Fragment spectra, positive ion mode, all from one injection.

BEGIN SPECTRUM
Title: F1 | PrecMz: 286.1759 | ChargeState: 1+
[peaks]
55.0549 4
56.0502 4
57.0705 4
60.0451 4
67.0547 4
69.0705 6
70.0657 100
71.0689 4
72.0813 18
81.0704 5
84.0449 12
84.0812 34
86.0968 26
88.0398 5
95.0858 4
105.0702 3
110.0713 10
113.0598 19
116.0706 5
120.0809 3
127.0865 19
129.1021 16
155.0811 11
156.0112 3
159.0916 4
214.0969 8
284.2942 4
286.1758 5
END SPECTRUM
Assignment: C13H24N3O4+; most likely C13H23N3O4 as [M+H]+. No structure assigned. Likely class: Carboxylic acids and derivatives. (p = 0.96). Retention 2.0 min.
Peak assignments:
m/z 57.0705 C4H9+
m/z 60.0451 C2H6NO+
m/z 69.0705 C5H9+
m/z 70.0657 C4H8N+
m/z 72.0813 C4H10N+
m/z 81.0704 C6H9+
m/z 84.0449 C4H6NO+
m/z 84.0812 C5H10N+
m/z 86.0968 C5H12N+
m/z 88.0398 C3H6NO2+
m/z 110.0713 C5H8N3+
m/z 113.0598 C6H9O2+
m/z 116.0706 C5H10NO2+
m/z 127.0865 C6H11N2O+
m/z 129.1021 C6H13N2O+
m/z 155.0811 C7H11N2O2+
m/z 286.1758 C13H24N3O4+ precursor

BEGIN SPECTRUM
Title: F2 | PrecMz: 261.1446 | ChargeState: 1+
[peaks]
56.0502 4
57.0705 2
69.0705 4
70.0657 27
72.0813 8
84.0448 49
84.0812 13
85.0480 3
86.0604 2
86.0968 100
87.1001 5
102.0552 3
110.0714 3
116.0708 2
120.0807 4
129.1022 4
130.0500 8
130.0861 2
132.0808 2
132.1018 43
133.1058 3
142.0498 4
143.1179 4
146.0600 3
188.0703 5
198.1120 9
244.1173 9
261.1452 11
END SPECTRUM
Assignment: Level 3: C11H20N2O5 | [M+H]+ | gamma-Glutamylleucine or isomer | CC(C)CC(NC(=O)CCC(N)C(=O)O)C(=O)O. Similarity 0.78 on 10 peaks. Retention 2.0 min.
Peak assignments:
m/z 56.0502 C3H6N+
m/z 84.0448 C4H6NO+
m/z 86.0604 C4H8NO+
m/z 86.0968 C5H12N+
m/z 102.0552 C4H8NO2+
m/z 130.0500 C5H8NO3+
m/z 132.1018 C6H14NO2+
m/z 142.0498 C6H8NO3+
m/z 198.1120 C10H16NO3+ (CH5NO2 lost)
m/z 244.1173 C11H18NO5+ (NH3 lost)
m/z 261.1452 C11H21N2O5+ precursor

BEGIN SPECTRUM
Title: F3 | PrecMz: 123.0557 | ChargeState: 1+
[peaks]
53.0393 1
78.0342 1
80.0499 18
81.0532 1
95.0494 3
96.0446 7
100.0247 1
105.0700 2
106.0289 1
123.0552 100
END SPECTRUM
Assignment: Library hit: Nicotinamide; C6H6N2O; [M+H]+; NC(=O)c1cccnc1. Alternative with the same formula: Isonicotinamide (NC(=O)c1ccncc1). Compound class: Organoheterocyclic compounds / Pyridines and derivatives. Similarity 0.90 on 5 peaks. Retention 2.0 min.
Peak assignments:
m/z 53.0393 C4H5+ (C2H2N2O lost)
m/z 78.0342 C5H4N+ (CH3NO lost)
m/z 80.0499 C5H6N+ (HNCO lost)
m/z 96.0446 C5H6NO+ (HCN lost)
m/z 106.0289 C6H4NO+ (NH3 lost)
m/z 123.0552 C6H7N2O+ precursor

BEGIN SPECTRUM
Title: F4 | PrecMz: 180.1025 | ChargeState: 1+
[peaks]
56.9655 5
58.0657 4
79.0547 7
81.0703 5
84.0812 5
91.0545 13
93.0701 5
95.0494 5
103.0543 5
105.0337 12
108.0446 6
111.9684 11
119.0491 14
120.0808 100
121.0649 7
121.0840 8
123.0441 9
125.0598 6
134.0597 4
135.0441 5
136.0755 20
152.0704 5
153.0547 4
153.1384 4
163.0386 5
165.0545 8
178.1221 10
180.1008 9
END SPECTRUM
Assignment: C10H14NO2+; most likely C10H13NO2 as [M+H]+. No structure assigned. (p = 0.99). Retention 2.0 min.
Structure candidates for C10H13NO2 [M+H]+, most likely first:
Methyl l-phenylalaninate, COC(=O)C(N)Cc1ccccc1 (30%)
not listed (70%)
Peak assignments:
m/z 58.0657 C3H8N+
m/z 79.0547 C6H7+
m/z 81.0703 C6H9+ (C4H5NO2 lost)
m/z 84.0812 C5H10N+ (C5H4O2 lost)
m/z 91.0545 C7H7+ (C3H7NO2 lost)
m/z 93.0701 C7H9+ (C3H5NO2 lost)
m/z 95.0494 C6H7O+ (C4H7NO lost)
m/z 103.0543 C8H7+ (C2H7NO2 lost)
m/z 105.0337 C7H5O+ (C3H9NO lost)
m/z 108.0446 C6H6NO+ (C4H8O lost)
m/z 119.0491 C8H7O+ (C2H7NO lost)
m/z 120.0808 C8H10N+ (C2H4O2 lost)
m/z 121.0649 C8H9O+ (C2H5NO lost)
m/z 123.0441 C7H7O2+ (C3H7N lost)
m/z 125.0598 C7H9O2+ (C3H5N lost)
m/z 135.0441 C8H7O2+ (C2H7N lost)
m/z 136.0755 C8H10NO+ (C2H4O lost)
m/z 152.0704 C8H10NO2+ (C2H4 lost)
m/z 180.1008 C10H14NO2+ precursor

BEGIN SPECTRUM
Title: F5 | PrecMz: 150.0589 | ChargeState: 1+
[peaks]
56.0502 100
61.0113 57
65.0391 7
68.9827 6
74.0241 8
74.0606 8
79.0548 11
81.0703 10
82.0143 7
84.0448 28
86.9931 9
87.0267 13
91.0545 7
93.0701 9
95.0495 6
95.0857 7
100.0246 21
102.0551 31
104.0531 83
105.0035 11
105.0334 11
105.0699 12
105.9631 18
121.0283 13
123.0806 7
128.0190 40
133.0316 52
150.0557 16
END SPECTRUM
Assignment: Formula C5H11NO2S, ion [M+H]+. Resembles Methionine (CSCCC(N)C(=O)O) but not peak for peak; possibly an isomer. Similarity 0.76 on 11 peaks. Retention 2.1 min.
Peak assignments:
m/z 56.0502 C3H6N+ (C2H6O2S lost)
m/z 61.0113 C2H5S+ (C3H7NO2 lost)
m/z 74.0241 C2H4NO2+ (C3H8S lost)
m/z 74.0606 C3H8NO+ (C2H4OS lost)
m/z 84.0448 C4H6NO+ (CH6OS lost)
m/z 87.0267 C4H7S+ (CH5NO2 lost)
m/z 102.0551 C4H8NO2+ (CH4S lost)
m/z 104.0531 C4H10NS+ (CH2O2 lost)
m/z 133.0316 C5H9O2S+ (NH3 lost)

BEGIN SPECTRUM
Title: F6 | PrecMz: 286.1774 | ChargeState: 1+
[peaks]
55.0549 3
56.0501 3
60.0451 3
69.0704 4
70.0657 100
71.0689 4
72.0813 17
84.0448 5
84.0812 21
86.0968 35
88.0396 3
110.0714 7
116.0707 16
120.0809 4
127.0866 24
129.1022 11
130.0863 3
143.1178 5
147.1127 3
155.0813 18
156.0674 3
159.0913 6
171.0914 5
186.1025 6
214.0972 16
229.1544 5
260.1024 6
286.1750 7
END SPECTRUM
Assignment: C13H24N3O4+; most likely C13H23N3O4 as [M+H]+. No structure assigned. (p = 0.96). Retention 2.1 min.
Structure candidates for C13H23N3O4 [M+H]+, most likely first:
Gly-Pro-Ile, CCC(C)C(NC(=O)C1CCCN1C(=O)CN)C(=O)O (15%)
Gly-Pro-Leu, CC(C)CC(NC(=O)C1CCCN1C(=O)CN)C(=O)O (10%)
not listed (75%)
Peak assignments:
m/z 70.0657 C4H8N+
m/z 72.0813 C4H10N+
m/z 84.0448 C4H6NO+
m/z 84.0812 C5H10N+
m/z 86.0968 C5H12N+
m/z 110.0714 C5H8N3+
m/z 116.0707 C5H10NO2+
m/z 120.0809 C8H10N+
m/z 127.0866 C6H11N2O+
m/z 129.1022 C6H13N2O+
m/z 143.1178 C7H15N2O+
m/z 155.0813 C7H11N2O2+
m/z 159.0913 C10H11N2+
m/z 171.0914 C11H11N2+
m/z 186.1025 C11H12N3+
m/z 229.1544 C11H21N2O3+ (C2H3NO lost)
m/z 286.1750 C13H24N3O4+ precursor

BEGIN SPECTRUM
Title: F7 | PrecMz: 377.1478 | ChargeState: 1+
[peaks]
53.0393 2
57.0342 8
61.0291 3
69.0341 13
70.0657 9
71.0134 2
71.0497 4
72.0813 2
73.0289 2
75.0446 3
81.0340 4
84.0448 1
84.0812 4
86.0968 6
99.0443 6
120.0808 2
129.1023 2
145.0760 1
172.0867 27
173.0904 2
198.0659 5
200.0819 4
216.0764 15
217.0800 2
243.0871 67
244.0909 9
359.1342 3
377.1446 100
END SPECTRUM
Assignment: Neutral formula C17H20N4O6 ([M+H]+); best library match Riboflavin, SMILES Cc1cc2nc3c(O)nc(=O)nc-3n(CC(O)C(O)C(O)CO)c2cc1C. (Organoheterocyclic compounds / Pteridines and derivatives). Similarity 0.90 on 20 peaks. Retention 2.2 min.
Peak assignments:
m/z 53.0393 C4H5+
m/z 57.0342 C3H5O+
m/z 61.0291 C2H5O2+
m/z 69.0341 C4H5O+
m/z 71.0134 C3H3O2+
m/z 71.0497 C4H7O+
m/z 73.0289 C3H5O2+
m/z 75.0446 C3H7O2+
m/z 81.0340 C5H5O+
m/z 99.0443 C5H7O2+
m/z 172.0867 C10H10N3+
m/z 198.0659 C11H8N3O+
m/z 200.0819 C11H10N3O+
m/z 216.0764 C11H10N3O2+
m/z 359.1342 C17H19N4O5+ (H2O lost)
m/z 377.1446 C17H21N4O6+ precursor

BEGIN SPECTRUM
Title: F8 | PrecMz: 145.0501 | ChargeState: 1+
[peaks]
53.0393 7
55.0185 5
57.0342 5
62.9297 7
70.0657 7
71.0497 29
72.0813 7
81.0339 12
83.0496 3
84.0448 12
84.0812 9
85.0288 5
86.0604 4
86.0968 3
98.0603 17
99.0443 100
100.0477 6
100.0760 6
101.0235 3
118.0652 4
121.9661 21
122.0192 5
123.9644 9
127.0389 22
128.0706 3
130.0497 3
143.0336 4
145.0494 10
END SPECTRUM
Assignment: Ion formula C6H9O4+; adduct and structure open. (p = 1.00). Retention 2.4 min.
Peak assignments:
m/z 53.0393 C4H5+ (C2H4O4 lost)
m/z 55.0185 C3H3O+ (C3H6O3 lost)
m/z 57.0342 C3H5O+ (C3H4O3 lost)
m/z 71.0497 C4H7O+ (C2H2O3 lost)
m/z 81.0339 C5H5O+ (CH2O2 + H2O lost)
m/z 85.0288 C4H5O2+ (C2H4O2 lost)
m/z 99.0443 C5H7O2+ (CH2O2 lost)
m/z 127.0389 C6H7O3+ (H2O lost)
m/z 145.0494 C6H9O4+ precursor

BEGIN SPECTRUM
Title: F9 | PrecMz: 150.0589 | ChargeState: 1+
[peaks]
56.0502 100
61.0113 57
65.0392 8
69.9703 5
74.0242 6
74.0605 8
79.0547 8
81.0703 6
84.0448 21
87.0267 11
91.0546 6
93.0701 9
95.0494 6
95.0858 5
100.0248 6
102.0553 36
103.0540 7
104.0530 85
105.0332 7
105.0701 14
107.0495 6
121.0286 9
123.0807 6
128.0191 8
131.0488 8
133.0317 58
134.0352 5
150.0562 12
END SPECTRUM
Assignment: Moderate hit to Methionine, CSCCC(N)C(=O)O; C5H11NO2S as [M+H]+. The formula is firmer than the structure. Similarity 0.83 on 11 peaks. Retention 2.4 min.
Peak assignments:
m/z 56.0502 C3H6N+ (C2H6O2S lost)
m/z 61.0113 C2H5S+ (C3H7NO2 lost)
m/z 74.0242 C2H4NO2+ (C3H8S lost)
m/z 74.0605 C3H8NO+ (C2H4OS lost)
m/z 84.0448 C4H6NO+ (CH6OS lost)
m/z 87.0267 C4H7S+ (CH5NO2 lost)
m/z 102.0553 C4H8NO2+ (CH4S lost)
m/z 104.0530 C4H10NS+ (CH2O2 lost)
m/z 133.0317 C5H9O2S+ (NH3 lost)

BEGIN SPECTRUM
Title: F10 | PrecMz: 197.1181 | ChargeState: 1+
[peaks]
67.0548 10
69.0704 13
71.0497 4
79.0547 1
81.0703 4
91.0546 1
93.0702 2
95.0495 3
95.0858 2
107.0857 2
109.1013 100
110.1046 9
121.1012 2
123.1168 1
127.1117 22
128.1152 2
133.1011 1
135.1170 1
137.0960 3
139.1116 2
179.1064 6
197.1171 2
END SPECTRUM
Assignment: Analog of FA 9:2; mass difference +42.0106, +C2H2O. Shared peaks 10, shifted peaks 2. Likely C11H16O3, observed as [M+H]+. Treat the relationship as a lead only. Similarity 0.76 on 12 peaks. Retention 2.4 min.
Peak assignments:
m/z 67.0548 C5H7+
m/z 69.0704 C5H9+
m/z 71.0497 C4H7O+
m/z 79.0547 C6H7+
m/z 81.0703 C6H9+
m/z 91.0546 C7H7+
m/z 93.0702 C7H9+
m/z 95.0495 C6H7O+
m/z 95.0858 C7H11+
m/z 107.0857 C8H11+ (C3H6O3 lost)
m/z 109.1013 C8H13+ (C3H4O3 lost)
m/z 137.0960 C9H13O+ (C2H4O2 lost)
m/z 179.1064 C11H15O2+ (H2O lost)
m/z 197.1171 C11H17O3+ precursor

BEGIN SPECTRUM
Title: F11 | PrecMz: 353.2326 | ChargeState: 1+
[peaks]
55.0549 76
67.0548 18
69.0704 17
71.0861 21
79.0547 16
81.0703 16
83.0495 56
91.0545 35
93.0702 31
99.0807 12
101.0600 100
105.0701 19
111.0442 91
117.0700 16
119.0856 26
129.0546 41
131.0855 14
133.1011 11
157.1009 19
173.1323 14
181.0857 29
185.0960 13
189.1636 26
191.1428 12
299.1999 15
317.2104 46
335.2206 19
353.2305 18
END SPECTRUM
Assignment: Ion formula C20H33O5+; adduct and structure open. (p = 1.00). Retention 2.5 min.
Peak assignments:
m/z 55.0549 C4H7+
m/z 67.0548 C5H7+
m/z 69.0704 C5H9+
m/z 71.0861 C5H11+
m/z 79.0547 C6H7+
m/z 81.0703 C6H9+
m/z 83.0495 C5H7O+
m/z 91.0545 C7H7+
m/z 93.0702 C7H9+
m/z 99.0807 C6H11O+
m/z 101.0600 C5H9O2+
m/z 105.0701 C8H9+
m/z 111.0442 C6H7O2+
m/z 117.0700 C9H9+
m/z 119.0856 C9H11+
m/z 129.0546 C6H9O3+
m/z 131.0855 C10H11+
m/z 133.1011 C10H13+
m/z 157.1009 C12H13+
m/z 173.1323 C13H17+
m/z 181.0857 C10H13O3+
m/z 185.0960 C13H13O+
m/z 189.1636 C14H21+
m/z 191.1428 C13H19O+
m/z 299.1999 C20H27O2+ (3 H2O lost)
m/z 317.2104 C20H29O3+ (2 H2O lost)
m/z 335.2206 C20H31O4+ (H2O lost)
m/z 353.2305 C20H33O5+ precursor

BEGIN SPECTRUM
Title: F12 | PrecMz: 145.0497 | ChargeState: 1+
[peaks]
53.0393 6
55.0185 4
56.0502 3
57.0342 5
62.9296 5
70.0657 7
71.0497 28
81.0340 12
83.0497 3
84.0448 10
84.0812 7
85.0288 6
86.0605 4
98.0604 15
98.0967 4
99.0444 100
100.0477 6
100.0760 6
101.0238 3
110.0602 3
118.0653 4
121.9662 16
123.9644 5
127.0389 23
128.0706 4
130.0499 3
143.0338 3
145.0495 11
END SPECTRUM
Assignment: Ion formula C6H9O4+; adduct and structure open. (p = 1.00). Retention 2.5 min.
Peak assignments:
m/z 53.0393 C4H5+ (C2H4O4 lost)
m/z 55.0185 C3H3O+ (C3H6O3 lost)
m/z 57.0342 C3H5O+ (C3H4O3 lost)
m/z 71.0497 C4H7O+ (C2H2O3 lost)
m/z 81.0340 C5H5O+ (CH2O2 + H2O lost)
m/z 85.0288 C4H5O2+ (C2H4O2 lost)
m/z 99.0444 C5H7O2+ (CH2O2 lost)
m/z 127.0389 C6H7O3+ (H2O lost)
m/z 145.0495 C6H9O4+ precursor

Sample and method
Organism or sample type: Mus musculus
Mass spectrometer: Q Exactive Plus
Strain: C3H/HeJ
Treatment: infected, vehicle (water)
Health: acute Chagas disease
Material: liver
Time: 17 days after infection
Method: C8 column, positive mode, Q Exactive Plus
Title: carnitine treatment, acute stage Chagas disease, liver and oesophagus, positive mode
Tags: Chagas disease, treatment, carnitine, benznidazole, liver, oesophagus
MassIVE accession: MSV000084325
